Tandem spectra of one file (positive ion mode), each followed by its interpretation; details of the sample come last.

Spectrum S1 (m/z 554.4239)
LOW ABUNDANCE | 255.2309 [C16H31O2+], 205.1071 [C9H17O5+], 509.4063 [C27H57O8+]
LESS ABUNDANT | 327.2002 [C14H31O8+], 85.1013 [C6H13+], 177.1129 [C8H17O4+], 554.4272 [C28H60NO9+ (precursor)], 87.0440 [C4H7O2+]
ABUNDANT | 89.0597 [C4H9O2+], 133.0859 [C6H13O3+]
Result: Likely formula C28H56O9 ([M+NH4]+, ion C28H60NO9+). Class: Carboxylic acids and derivatives. Retention 781 s.
Candidates for C28H56O9 [M+NH4]+, with the chance of each: CCCCCCCCCCCCCOCCOCCOCCOCCOCCOCCOCCOC=O (in silico): 0.14 | other: 0.86

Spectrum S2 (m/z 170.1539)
LESS ABUNDANT | 111.1169 [C8H15+]
ABUNDANT | 128.1434 [C8H18N+], 170.1539 [C10H20NO+ (precursor)]
Result: Likely formula C10H19NO ([M+H]+, ion C10H20NO+). Retention 778 s.

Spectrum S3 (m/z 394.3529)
LOW ABUNDANCE | 177.1120, 151.0965 [C6H15O4+], 107.0702 [C4H11O3+]
ABUNDANT | 195.1226 [C8H19O5+], 89.0597, 133.0858
Result: Likely formula C21H44O5 ([M+NH4]+, ion C21H48NO5+). Class: Organooxygen compounds. Retention 780 s.
Candidates for C21H44O5 [M+NH4]+, with the chance of each: 2-[2-[2-(2-tridecoxyethoxy)ethoxy]ethoxy]ethanol, CCCCCCCCCCCCCOCCOCCOCCOCCO: 0.13 | 2-[2-[2-(2-tridecan-7-yloxyethoxy)ethoxy]ethoxy]ethanol, CCCCCCC(CCCCCC)OCCOCCOCCOCCO: 0.06 | CCCCCCCCCCCC(C)OCCOCCOCCOCCO (in silico): 0.04 | other: 0.77

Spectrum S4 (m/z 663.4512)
LESS ABUNDANT | 607.3922 [C38H56O4P+], 327.0779, 663.4574 [C42H64O4P+ (precursor)]
ABUNDANT | 495.2661 [C30H40O4P+], 551.3287 [C34H48O4P+], 439.2035 [C26H32O4P+], 383.1412 [C22H24O4P+]
Result: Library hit: Tris(2,4-di-tert-butylphenyl)phosphate; C42H63O4P; [M+H]+; CC(C)(C)c1ccc(OP(=O)(Oc2ccc(C(C)(C)C)cc2C(C)(C)C)Oc2ccc(C(C)(C)C)cc2C(C)(C)C)c(C(C)(C)C)c1. Retention 789 s.

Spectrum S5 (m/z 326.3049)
LESS ABUNDANT | 121.1012 [C9H13+], 123.1167 [C9H15+]
ABUNDANT | 95.0855 [C7H11+], 81.0700 [C6H9+], 97.1012 [C7H13+], 83.0856 [C6H11+], 291.2678 [C20H35O+], 109.1012 [C8H13+], 273.2574 [C20H33+], 111.1168 [C8H15+]
Result: The ion is C20H40NO2+. Retention 793 s.

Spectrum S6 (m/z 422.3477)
LOW ABUNDANCE | 151.0967 [C6H15O4+], 107.0704 [C4H11O3+], 205.1063 [C9H17O5+]
LESS ABUNDANT | 85.1013 [C6H13+], 377.3263 [C21H45O5+], 223.1180 [C9H19O6+], 177.1122
ABUNDANT | 195.1227 [C8H19O5+], 89.0597, 133.0858
Result: Likely formula C22H44O6 ([M+NH4]+, ion C22H48NO6+). Retention 797 s.
Candidates for C22H44O6 [M+NH4]+, with the chance of each: CCCCCCCCCCCCCOCCOCCOCCOCCOC=O (in silico): 0.12 | other: 0.88

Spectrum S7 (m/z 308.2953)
LESS ABUNDANT | 133.1010 [C10H13+], 123.1169 [C9H15+]
ABUNDANT | 95.0855 [C7H11+], 291.2676 [C20H35O+], 81.0700 [C6H9+], 109.1013 [C8H13+], 273.2574 [C20H33+], 83.0856 [C6H11+], 97.1012 [C7H13+], 308.2940 [C20H38NO+ (precursor)]
Result: The ion is C20H38NO+. Retention 788 s.

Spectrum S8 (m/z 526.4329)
LOW ABUNDANCE | 327.2022 [C14H31O8+], 87.0440 [C4H7O2+], 447.3448, 117.0910, 283.1743
LESS ABUNDANT | 177.1123, 85.1013 [C6H13+], 509.4054 [C27H57O8+]
ABUNDANT | 89.0598, 133.0859
Result: Likely formula C27H56O8 ([M+NH4]+, ion C27H60NO8+). Retention 794 s.
Candidates for C27H56O8 [M+NH4]+, with the chance of each: CCCCCCCCCCCCCOCCOCCOCCOCCOCCOCCOCCO: 0.19 | CCCCCCCCCCCC(C)OCCOCCOCCOCCOCCOCCOCCO (in silico): 0.10 | other: 0.71

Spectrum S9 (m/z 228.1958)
LESS ABUNDANT | 83.0857 [C6H11+], 193.1587 [C13H21O+], 97.1012 [C7H13+], 163.9650, 133.1012 [C10H13+], 119.9753
ABUNDANT | 95.0855 [C7H11+], 175.1482 [C13H19+], 109.1012 [C8H13+], 81.0701 [C6H9+]
Result: The ion is C13H26NO2+. Retention 786 s.

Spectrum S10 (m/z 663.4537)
LOW ABUNDANCE | 663.4526 [C42H64O4P+ (precursor)]
LESS ABUNDANT | 383.1407 [C22H24O4P+], 607.3911 [C38H56O4P+], 327.0775
ABUNDANT | 495.2657 [C30H40O4P+], 439.2030 [C26H32O4P+], 551.3281 [C34H48O4P+]
Result: [M+H]+ of Tris(2,4-di-tert-butylphenyl)phosphate (C42H63O4P); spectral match. CC(C)(C)c1ccc(OP(=O)(Oc2ccc(C(C)(C)C)cc2C(C)(C)C)Oc2ccc(C(C)(C)C)cc2C(C)(C)C)c(C(C)(C)C)c1. Retention 784 s.

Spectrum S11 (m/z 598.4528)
LOW ABUNDANCE | 447.3468, 117.0910 [C6H13O2+]
LESS ABUNDANT | 255.2320 [C16H31O2+], 85.1014 [C6H13+], 598.4514 [C30H64NO10+ (precursor)], 177.1124 [C8H17O4+], 371.2264 [C16H35O9+], 205.1066 [C9H17O5+]
ABUNDANT | 89.0597 [C4H9O2+], 133.0858 [C6H13O3+]
Result: Likely formula C30H60O10 ([M+NH4]+, ion C30H64NO10+). Class: Carboxylic acids and derivatives. Retention 783 s.
Candidates for C30H60O10 [M+NH4]+, with the chance of each: CCCCCCCCCCCCCC(=O)OCCOCCOCCOCCOCCOCCOCCOCCO: 0.22 | other: 0.78

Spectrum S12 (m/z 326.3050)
LESS ABUNDANT | 326.3052 [C20H40NO2+ (precursor)], 147.1167 [C11H15+]
ABUNDANT | 97.1012 [C7H13+], 83.0856 [C6H11+], 95.0856 [C7H11+], 81.0701 [C6H9+], 291.2683 [C20H35O+], 109.1012 [C8H13+], 111.1168 [C8H15+], 273.2567 [C20H33+]
Result: The ion is C20H40NO2+. Retention 799 s.

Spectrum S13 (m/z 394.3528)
LOW ABUNDANCE | 177.1121, 107.0702 [C4H11O3+], 151.0965 [C6H15O4+], 377.3271
ABUNDANT | 195.1227 [C8H19O5+], 89.0597, 133.0859
Result: Likely formula C21H44O5 ([M+NH4]+, ion C21H48NO5+). Retention 786 s.
Candidates for C21H44O5 [M+NH4]+, with the chance of each: 2-[2-[2-(2-tridecoxyethoxy)ethoxy]ethoxy]ethanol, CCCCCCCCCCCCCOCCOCCOCCOCCO: 0.13 | 2-[2-[2-(2-tridecan-7-yloxyethoxy)ethoxy]ethoxy]ethanol, CCCCCCC(CCCCCC)OCCOCCOCCOCCO: 0.06 | CCCCCCCCCCCC(C)OCCOCCOCCOCCO (in silico): 0.04 | other: 0.77

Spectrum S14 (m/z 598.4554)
LOW ABUNDANCE | 99.1168 [C7H15+], 553.4297 [C29H61O9+]
LESS ABUNDANT | 85.1013 [C6H13+], 177.1119 [C8H17O4+], 598.4535 [C30H64NO10+ (precursor)], 255.2319 [C16H31O2+], 371.2296 [C16H35O9+], 205.1072 [C9H17O5+]
ABUNDANT | 89.0597 [C4H9O2+], 133.0858 [C6H13O3+]
Result: Likely formula C30H60O10 ([M+NH4]+, ion C30H64NO10+). Retention 783 s.
Candidates for C30H60O10 [M+NH4]+, with the chance of each: CCCCCCCCCCCCCC(=O)OCCOCCOCCOCCOCCOCCOCCOCCO: 0.22 | other: 0.78

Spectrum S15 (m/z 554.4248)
LOW ABUNDANCE | 299.0616, 285.0092, 91.0574
LESS ABUNDANT | 327.2009 [C14H31O8+], 177.1123 [C8H17O4+], 85.1014 [C6H13+], 355.0697, 554.4254 [C28H60NO9+ (precursor)]
ABUNDANT | 89.0598 [C4H9O2+], 133.0858 [C6H13O3+]
Result: Likely formula C28H56O9 ([M+NH4]+, ion C28H60NO9+). Retention 794 s.
Candidates for C28H56O9 [M+NH4]+, with the chance of each: CCCCCCCCCCCCCOCCOCCOCCOCCOCCOCCOCCOC=O (in silico): 0.14 | other: 0.86

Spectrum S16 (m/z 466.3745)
LOW ABUNDANCE | 151.0968 [C6H15O4+], 195.1230 [C8H19O5+], 466.3726 [C24H52NO7+ (precursor)], 447.3459
LESS ABUNDANT | 421.3522 [C23H49O6+], 85.1012 [C6H13+], 177.1121
ABUNDANT | 89.0597, 239.1488 [C10H23O6+], 133.0859
Result: Likely formula C24H48O7 ([M+NH4]+, ion C24H52NO7+). Class: Carboxylic acids and derivatives. Retention 791 s.

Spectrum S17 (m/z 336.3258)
LESS ABUNDANT | 123.1168 [C9H15+], 121.1011 [C9H13+], 336.3261 [C22H42NO+ (precursor)]
ABUNDANT | 95.0855 [C7H11+], 81.0700 [C6H9+], 319.2992 [C22H39O+], 109.1012 [C8H13+], 83.0856 [C6H11+], 97.1012 [C7H13+], 301.2882 [C22H37+]
Result: Likely formula C22H41NO ([M+H]+, ion C22H42NO+). Retention 802 s.

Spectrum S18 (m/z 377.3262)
LOW ABUNDANCE | 151.0966 [C6H15O4+], 177.1116
LESS ABUNDANT | 107.0702 [C4H11O3+]
ABUNDANT | 89.0597, 195.1226 [C8H19O5+], 133.0859
Result: Likely formula C21H44O5 ([M+H]+, ion C21H45O5+). Retention 779 s.
Candidates for C21H44O5 [M+H]+, with the chance of each: 2-[2-[2-(2-tridecoxyethoxy)ethoxy]ethoxy]ethanol, CCCCCCCCCCCCCOCCOCCOCCOCCO: 0.46 | 2-[2-[2-[2-(11-methyldodecoxy)ethoxy]ethoxy]ethoxy]ethanol, CC(C)CCCCCCCCCCOCCOCCOCCOCCO: 0.03 | other: 0.51

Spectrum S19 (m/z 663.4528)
LOW ABUNDANCE | 251.0468
LESS ABUNDANT | 383.1407 [C22H24O4P+], 607.3917 [C38H56O4P+], 327.0776
ABUNDANT | 495.2658 [C30H40O4P+], 439.2035 [C26H32O4P+], 551.3285 [C34H48O4P+]
Result: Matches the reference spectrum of Tris(2,4-di-tert-butylphenyl)phosphate. Formula C42H63O4P, ion [M+H]+, structure CC(C)(C)c1ccc(OP(=O)(Oc2ccc(C(C)(C)C)cc2C(C)(C)C)Oc2ccc(C(C)(C)C)cc2C(C)(C)C)c(C(C)(C)C)c1. Retention 778 s.

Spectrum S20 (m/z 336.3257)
LESS ABUNDANT | 123.1169 [C9H15+], 121.1010 [C9H13+], 336.3269 [C22H42NO+ (precursor)]
ABUNDANT | 95.0855 [C7H11+], 81.0700 [C6H9+], 319.2993 [C22H39O+], 83.0856 [C6H11+], 109.1012 [C8H13+], 97.1011 [C7H13+], 301.2878 [C22H37+]
Result: Likely formula C22H41NO ([M+H]+, ion C22H42NO+). Retention 796 s.

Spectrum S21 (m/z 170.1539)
LESS ABUNDANT | 111.1169 [C8H15+]
ABUNDANT | 128.1434 [C8H18N+], 170.1540 [C10H20NO+ (precursor)]
Result: Likely formula C10H19NO ([M+H]+, ion C10H20NO+). Retention 786 s.

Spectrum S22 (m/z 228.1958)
LESS ABUNDANT | 83.0857 [C6H11+], 193.1587 [C13H21O+], 97.1012 [C7H13+], 133.1011 [C10H13+], 119.0855 [C9H11+], 228.1958 [C13H26NO2+ (precursor)]
ABUNDANT | 95.0855 [C7H11+], 175.1482 [C13H19+], 109.1012 [C8H13+], 81.0700 [C6H9+]
Result: The ion is C13H26NO2+. Retention 792 s.

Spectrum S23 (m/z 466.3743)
LOW ABUNDANCE | 151.0962 [C6H15O4+], 195.1220 [C8H19O5+], 466.3704 [C24H52NO7+ (precursor)], 267.1424
LESS ABUNDANT | 421.3523 [C23H49O6+], 85.1013 [C6H13+], 177.1117
ABUNDANT | 89.0598, 239.1489 [C10H23O6+], 133.0858
Result: Likely formula C24H48O7 ([M+NH4]+, ion C24H52NO7+). Retention 797 s.

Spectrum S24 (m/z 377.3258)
LOW ABUNDANCE | 177.1120, 151.0961 [C6H15O4+], 107.0702 [C4H11O3+], 85.1011, 377.3216, 270.3022
ABUNDANT | 89.0597, 195.1227 [C8H19O5+], 133.0859
Result: Likely formula C21H44O5 ([M+H]+, ion C21H45O5+). Retention 785 s.
Candidates for C21H44O5 [M+H]+, with the chance of each: 2-[2-[2-(2-tridecoxyethoxy)ethoxy]ethoxy]ethanol, CCCCCCCCCCCCCOCCOCCOCCOCCO: 0.46 | 2-[2-[2-[2-(11-methyldodecoxy)ethoxy]ethoxy]ethoxy]ethanol, CC(C)CCCCCCCCCCOCCOCCOCCOCCO: 0.03 | other: 0.51

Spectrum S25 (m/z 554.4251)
LOW ABUNDANCE | 509.4041 [C27H57O8+], 117.0910 [C6H13O2+], 355.0692, 241.7752
LESS ABUNDANT | 327.2008 [C14H31O8+], 177.1124 [C8H17O4+], 554.4235 [C28H60NO9+ (precursor)], 85.1014 [C6H13+]
ABUNDANT | 89.0597 [C4H9O2+], 133.0857 [C6H13O3+]
Result: Likely formula C28H56O9 ([M+NH4]+, ion C28H60NO9+). Retention 800 s.
Candidates for C28H56O9 [M+NH4]+, with the chance of each: CCCCCCCCCCCCCOCCOCCOCCOCCOCCOCCOCCOC=O (in silico): 0.14 | other: 0.86

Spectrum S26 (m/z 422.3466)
LOW ABUNDANCE | 177.1123, 151.0965 [C6H15O4+], 107.0703 [C4H11O3+], 205.1078 [C9H17O5+]
LESS ABUNDANT | 85.1012 [C6H13+], 377.3264 [C21H45O5+], 223.1183 [C9H19O6+]
ABUNDANT | 195.1226 [C8H19O5+], 89.0597, 133.0859
Result: Likely formula C22H44O6 ([M+NH4]+, ion C22H48NO6+). Retention 791 s.
Candidates for C22H44O6 [M+NH4]+, with the chance of each: CCCCCCCCCCCCCOCCOCCOCCOCCOC=O (in silico): 0.12 | other: 0.88

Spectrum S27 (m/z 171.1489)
LOW ABUNDANCE | 83.0858 [C6H11+], 125.1074 [C7H13N2+], 112.0756 [C6H10NO+], 87.0067
LESS ABUNDANT | 140.1073 [C8H14NO+], 129.1465
ABUNDANT | 171.1487 [C9H19N2O+ (precursor)], 89.0710 [C3H9N2O+]
Result: Likely formula C9H18N2O ([M+H]+, ion C9H19N2O+). Retention 799 s.

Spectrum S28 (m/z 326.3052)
LESS ABUNDANT | 273.2576 [C20H33+], 121.1012 [C9H13+], 326.3054 [C20H40NO2+ (precursor)]
ABUNDANT | 95.0855 [C7H11+], 97.1012 [C7H13+], 83.0857 [C6H11+], 81.0700 [C6H9+], 109.1013 [C8H13+], 291.2679 [C20H35O+], 111.1169 [C8H15+]
Result: The ion is C20H40NO2+. Retention 787 s.

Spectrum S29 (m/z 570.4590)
LOW ABUNDANCE | 271.2634 [C17H35O2+], 371.2274 [C16H35O9+], 87.0441 [C4H7O2+], 447.3493, 111.1168 [C8H15+]
LESS ABUNDANT | 177.1121 [C8H17O4+], 85.1013 [C6H13+], 553.4305 [C29H61O9+]
ABUNDANT | 89.0597 [C4H9O2+], 133.0859 [C6H13O3+]
Result: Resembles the [M+NH4]+ spectrum of Polidocanol (CCCCCCCCCCCCOCCOCCOCCOCCOCCOCCOCCOCCOCCO, m/z 600.4681); the precursor differs by -CH2O. Ion C29H64NO9+, neutral C29H60O9. The scaffold is a hypothesis. Retention 793 s.

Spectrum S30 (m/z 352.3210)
LESS ABUNDANT | 352.3209 [C22H42NO2+ (precursor)], 127.1117 [C8H15O+], 83.0856 [C6H11+], 97.1012 [C7H13+], 317.2835 [C22H37O+]
ABUNDANT | 335.2941 [C22H39O2+], 95.0855 [C7H11+], 81.0700 [C6H9+], 109.1012 [C8H13+], 123.1168 [C9H15+]
Result: The ion is C22H42NO2+. Retention 802 s.

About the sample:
Sample metadata: blank injection
